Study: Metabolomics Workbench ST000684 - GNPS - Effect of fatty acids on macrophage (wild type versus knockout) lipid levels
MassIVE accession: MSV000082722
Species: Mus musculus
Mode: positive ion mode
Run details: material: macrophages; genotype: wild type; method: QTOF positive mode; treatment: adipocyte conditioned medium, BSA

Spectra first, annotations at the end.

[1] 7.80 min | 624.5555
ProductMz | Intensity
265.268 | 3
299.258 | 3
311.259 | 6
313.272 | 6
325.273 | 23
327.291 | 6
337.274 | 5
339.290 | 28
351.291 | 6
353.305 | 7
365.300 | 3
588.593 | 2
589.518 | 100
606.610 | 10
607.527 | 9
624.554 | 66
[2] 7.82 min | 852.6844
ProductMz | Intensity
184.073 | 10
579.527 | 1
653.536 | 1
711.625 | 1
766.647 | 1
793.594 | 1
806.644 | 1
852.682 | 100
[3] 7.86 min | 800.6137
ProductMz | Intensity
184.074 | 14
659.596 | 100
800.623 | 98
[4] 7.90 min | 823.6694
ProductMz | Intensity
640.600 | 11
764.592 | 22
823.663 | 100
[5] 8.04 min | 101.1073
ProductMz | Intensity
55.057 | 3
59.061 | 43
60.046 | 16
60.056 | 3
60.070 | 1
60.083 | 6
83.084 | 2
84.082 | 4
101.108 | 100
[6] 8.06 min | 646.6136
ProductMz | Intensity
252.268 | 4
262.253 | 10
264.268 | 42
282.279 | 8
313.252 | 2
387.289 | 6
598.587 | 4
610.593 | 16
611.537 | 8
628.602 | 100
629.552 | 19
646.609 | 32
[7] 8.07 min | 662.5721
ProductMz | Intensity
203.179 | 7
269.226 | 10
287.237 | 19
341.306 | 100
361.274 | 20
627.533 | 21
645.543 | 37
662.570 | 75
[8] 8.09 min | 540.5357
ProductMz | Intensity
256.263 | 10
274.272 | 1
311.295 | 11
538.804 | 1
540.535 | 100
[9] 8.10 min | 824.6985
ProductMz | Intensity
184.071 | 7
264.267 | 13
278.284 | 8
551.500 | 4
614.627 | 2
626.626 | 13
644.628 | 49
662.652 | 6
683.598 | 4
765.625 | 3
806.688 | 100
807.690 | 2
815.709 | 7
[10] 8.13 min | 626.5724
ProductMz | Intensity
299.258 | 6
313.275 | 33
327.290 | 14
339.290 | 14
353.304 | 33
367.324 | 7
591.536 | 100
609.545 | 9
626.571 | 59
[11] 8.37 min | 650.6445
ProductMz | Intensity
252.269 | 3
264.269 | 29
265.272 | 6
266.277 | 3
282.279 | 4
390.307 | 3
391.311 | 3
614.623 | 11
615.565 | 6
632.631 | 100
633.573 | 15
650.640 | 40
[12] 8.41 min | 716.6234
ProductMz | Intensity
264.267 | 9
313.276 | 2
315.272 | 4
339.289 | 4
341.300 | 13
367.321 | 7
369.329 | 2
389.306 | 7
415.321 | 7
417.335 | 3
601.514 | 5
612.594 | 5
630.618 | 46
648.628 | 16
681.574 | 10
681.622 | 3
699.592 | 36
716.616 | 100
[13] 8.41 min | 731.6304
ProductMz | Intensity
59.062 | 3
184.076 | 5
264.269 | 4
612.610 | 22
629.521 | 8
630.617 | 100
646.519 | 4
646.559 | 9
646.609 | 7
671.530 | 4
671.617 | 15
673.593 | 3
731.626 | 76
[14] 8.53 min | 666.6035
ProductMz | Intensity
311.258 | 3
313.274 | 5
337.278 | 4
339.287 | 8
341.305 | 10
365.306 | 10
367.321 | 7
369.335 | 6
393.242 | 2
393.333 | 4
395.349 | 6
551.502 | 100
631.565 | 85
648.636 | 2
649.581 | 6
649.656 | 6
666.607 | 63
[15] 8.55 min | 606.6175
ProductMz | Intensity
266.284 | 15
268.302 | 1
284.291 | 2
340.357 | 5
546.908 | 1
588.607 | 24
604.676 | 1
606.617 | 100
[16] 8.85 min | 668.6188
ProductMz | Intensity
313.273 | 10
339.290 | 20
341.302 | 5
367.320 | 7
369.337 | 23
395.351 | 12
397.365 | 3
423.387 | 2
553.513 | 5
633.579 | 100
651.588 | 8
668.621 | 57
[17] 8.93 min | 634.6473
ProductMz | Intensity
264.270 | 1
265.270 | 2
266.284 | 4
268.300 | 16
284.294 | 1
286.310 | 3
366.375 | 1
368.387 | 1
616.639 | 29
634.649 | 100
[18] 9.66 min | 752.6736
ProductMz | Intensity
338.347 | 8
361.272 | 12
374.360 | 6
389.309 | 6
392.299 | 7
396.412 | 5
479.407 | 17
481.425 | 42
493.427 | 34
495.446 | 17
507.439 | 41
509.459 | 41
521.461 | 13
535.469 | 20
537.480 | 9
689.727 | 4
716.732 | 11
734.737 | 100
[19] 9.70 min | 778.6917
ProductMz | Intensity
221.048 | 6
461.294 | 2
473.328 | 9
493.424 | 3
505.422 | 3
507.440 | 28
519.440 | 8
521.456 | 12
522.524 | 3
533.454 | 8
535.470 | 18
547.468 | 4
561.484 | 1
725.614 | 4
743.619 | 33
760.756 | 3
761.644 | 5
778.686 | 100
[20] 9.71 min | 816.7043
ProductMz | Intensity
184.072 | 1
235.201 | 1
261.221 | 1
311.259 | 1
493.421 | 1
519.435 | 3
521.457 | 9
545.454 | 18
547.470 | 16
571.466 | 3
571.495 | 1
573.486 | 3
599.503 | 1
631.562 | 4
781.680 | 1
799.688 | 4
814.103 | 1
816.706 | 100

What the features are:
1 (624.5555): diacylglycerol; DG 17:1_18:1; C38H70O5; [M+NH4]+.
Peaks: 624.554 = C38H74NO5+ precursor; 607.527 = C38H71O5+ loss of NH3; 589.518 = C38H69O4+ loss of H2O + NH3; 353.305 = C22H41O3+; 339.290 = C21H39O3+; 337.274 = C21H37O3+; 327.291 = C20H39O3+; 325.273 = C20H37O3+; 313.272 = C19H37O3+; 311.259 = C19H35O3+
2 (852.6844): ether phosphatidylcholine; PC O-42:4; C50H94NO7P; [M+H]+.
Peaks: 852.682 = C50H95NO7P+ precursor; 806.644 = C48H89NO6P+ loss of C2H6O; 766.647 = C46H89NO5P+ loss of C4H6O2; 711.625 = C47H83O4+; 184.073 = C5H15NO4P+
3 (800.6137): Formula only (level 4): ion C45H87NO8P+; adduct uncertain.
Peaks: 800.623 = C45H87NO8P+ precursor; 659.596 = C43H79O4+; 184.074 = C5H15NO4P+
4 (823.6694): [M+Na]+ of SM 41:1;O2, C46H93N2O6P.
Peaks: 823.663 = C46H93N2NaO6P+ precursor; 764.592 = C43H84NNaO6P+ loss of C3H9N
5 (101.1073): Ion C5H13N2+, likely [M+H]+ of C5H12N2; structure open.
Peaks: 101.108 = C5H13N2+ precursor; 59.061 = C2H7N2+ loss of C3H6
6 (646.6136): [M+H]+ of Cer 18:1;O2/24:2, C42H79NO3 (rule-based lipid annotation).
Peaks: 646.609 = C42H80NO3+ precursor; 628.602 = C42H78NO2+ loss of H2O; 610.593 = C42H76NO+ loss of 2 H2O; 282.279 = C18H36NO+; 264.268 = C18H34N+; 262.253 = C18H32N+; 252.268 = C17H34N+
7 (662.5721): Lipid: DG 18:0_20:4 (C41H72O5, [M+NH4]+).
Peaks: 662.570 = C41H76NO5+ precursor; 645.543 = C41H73O5+ loss of NH3; 627.533 = C41H71O4+ loss of H2O + NH3; 361.274 = C23H37O3+; 341.306 = C21H41O3+; 287.237 = C20H31O+; 269.226 = C20H29+; 203.179 = C15H23+
8 (540.5357): Ion formula C34H70NO3+; adduct and structure open. Likely class: Fatty Acyls.
Peaks: 540.535 = C34H70NO3+ precursor; 311.295 = C20H39O2+; 274.272 = C16H36NO2+; 256.263 = C16H34NO+
9 (824.6985): [M+H]+ of HexCer 43:2;O2, C49H93NO8.
Peaks: 806.688 = C49H92NO7+ loss of H2O; 644.628 = C47H80+•; 278.284 = C19H36N+
10 (626.5724): Level 3: DG 35:1 | C38H72O5 | [M+NH4]+. Only the total of carbons and double bonds is known.
Peaks: 626.571 = C38H76NO5+ precursor; 609.545 = C38H73O5+ loss of NH3; 591.536 = C38H71O4+ loss of H2O + NH3; 353.304 = C22H41O3+; 339.290 = C21H39O3+; 327.290 = C20H39O3+; 313.275 = C19H37O3+; 299.258 = C18H35O3+
11 (650.6445): Ion C42H84NO3+, likely [M+H]+ of C42H83NO3; structure open. Likely class: Sphingolipids.
Peaks: 650.640 = C42H84NO3+ precursor; 632.631 = C42H82NO2+ loss of H2O; 614.623 = C42H80NO+ loss of 2 H2O; 282.279 = C18H36NO+; 264.269 = C18H34N+
12 (716.6234): Ion formula C45H82NO5+; adduct and structure open. Likely class: Glycerolipids.
Peaks: 716.616 = C45H82NO5+ precursor; 699.592 = C45H79O5+ loss of NH3; 630.618 = C42H80NO2+ loss of C3H2O3; 612.594 = C38H78NO4+; 417.335 = C27H45O3+; 415.321 = C27H43O3+; 389.306 = C25H41O3+; 367.321 = C23H43O3+; 339.289 = C21H39O3+; 264.267 = C18H34N+
13 (731.6304): Ion formula C45H83N2O5+; adduct and structure open. This ion alone may not settle the call.
Peaks: 731.626 = C45H83N2O5+ precursor; 671.617 = C44H81NO3+•; 646.609 = C42H80NO3+ loss of C3H3NO2; 630.617 = C42H80NO2+; 612.610 = C42H78NO+; 184.076 = C12H10NO+
14 (666.6035): Ion C41H80NO5+, likely [M+NH4]+ of C41H76O5; structure open.
Peaks: 666.607 = C41H80NO5+ precursor; 631.565 = C41H75O4+ loss of H2O + NH3; 551.502 = C35H67O4+; 369.335 = C23H45O3+; 367.321 = C23H43O3+; 365.306 = C23H41O3+; 341.305 = C21H41O3+; 339.287 = C21H39O3+; 313.274 = C19H37O3+
15 (606.6175): Ion formula C40H80NO2+; adduct and structure open. Likely class: Sphingolipids.
Peaks: 606.617 = C40H80NO2+ precursor; 588.607 = C40H78NO+ loss of H2O; 340.357 = C22H46NO+; 266.284 = C18H36N+
16 (668.6188): Fragments are those of a diacylglycerol. Mass fits DG 38:1, C41H78O5, as [M+NH4]+. Sum composition; the individual chains are not resolved.
Peaks: 668.621 = C41H82NO5+ precursor; 651.588 = C41H79O5+ loss of NH3; 633.579 = C41H77O4+ loss of H2O + NH3; 395.351 = C25H47O3+; 369.337 = C23H45O3+; 367.320 = C23H43O3+; 339.290 = C21H39O3+; 313.273 = C19H37O3+
17 (634.6473): Ion formula C42H84NO2+; adduct and structure open.
Peaks: 634.649 = C42H84NO2+ precursor; 616.639 = C42H82NO+ loss of H2O; 286.310 = C18H40NO+; 268.300 = C18H38N+; 266.284 = C18H36N+; 264.270 = C18H34N+
18 (752.6736): [M+NH4]+ of TG 43:1, C46H86O6 (rule-based lipid annotation).
Peaks: 535.469 = C34H63O4+; 507.439 = C32H59O4+; 493.427 = C31H57O4+; 481.425 = C30H57O4+; 479.407 = C30H55O4+; 392.299 = C20H42NO6+; 361.272 = C23H37O3+
19 (778.6917): triacylglycerol; TG 45:2; C48H88O6; [M+NH4]+. Sum composition; the individual chains are not resolved.
Peaks: 778.686 = C48H92NO6+ precursor; 561.484 = C36H65O4+; 547.468 = C35H63O4+; 535.470 = C34H63O4+; 533.454 = C34H61O4+; 522.524 = C34H68NO2+; 521.456 = C33H61O4+; 519.440 = C33H59O4+; 507.440 = C32H59O4+; 505.422 = C32H57O4+; 493.424 = C31H57O4+
20 (816.7043): triacylglycerol; TG 48:4; C51H90O6; [M+NH4]+.
Peaks: 816.706 = C51H94NO6+ precursor; 631.562 = C41H75O4+; 599.503 = C39H67O4+; 573.486 = C37H65O4+; 547.470 = C35H63O4+; 545.454 = C35H61O4+; 521.457 = C33H61O4+; 311.259 = C19H35O3+; 261.221 = C18H29O+
